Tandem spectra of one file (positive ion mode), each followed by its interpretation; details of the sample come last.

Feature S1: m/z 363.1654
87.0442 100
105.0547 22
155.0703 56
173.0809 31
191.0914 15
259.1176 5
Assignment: The ion is C16H27O9+. (p = 1.00). It comes off at 373 s.

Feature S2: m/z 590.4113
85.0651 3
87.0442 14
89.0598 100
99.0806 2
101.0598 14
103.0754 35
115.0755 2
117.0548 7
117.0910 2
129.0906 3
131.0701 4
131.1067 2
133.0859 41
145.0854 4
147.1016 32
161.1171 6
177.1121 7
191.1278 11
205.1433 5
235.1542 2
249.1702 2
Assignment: Main product ions: 147.1016 C7H15O3+, 133.0859 C6H13O3+, 103.0754 C5H11O2+, 101.0598 C5H9O2+, 89.0598 C4H9O2+, 87.0442 C4H7O2+. Ion C27H60NO12+, likely [M+NH4]+ of C27H56O12; structure open. (p = 0.96). It comes off at 373 s.

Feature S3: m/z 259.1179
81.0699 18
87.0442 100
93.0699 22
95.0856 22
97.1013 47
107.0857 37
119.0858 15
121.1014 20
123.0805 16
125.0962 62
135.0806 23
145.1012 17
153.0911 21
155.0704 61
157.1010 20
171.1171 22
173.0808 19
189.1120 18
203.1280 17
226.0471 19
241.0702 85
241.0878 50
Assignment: Fragment formulas: 155.0704 C8H11O3+, 125.0962 C8H13O+, 87.0442 C4H7O2+. The ion is C12H19O6+. (p = 0.92). It comes off at 374 s.

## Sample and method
Source given for the study: environmental samples
Mass spectrometer: Q Exactive
Preparation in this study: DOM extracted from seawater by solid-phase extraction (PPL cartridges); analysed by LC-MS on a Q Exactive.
Extract: solid-phase extraction (PPL)
Material: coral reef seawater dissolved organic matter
Method: Q Exactive LC-MS
Setting: coral reef
Dataset: DOM - Curacao Coral Reef
Accession: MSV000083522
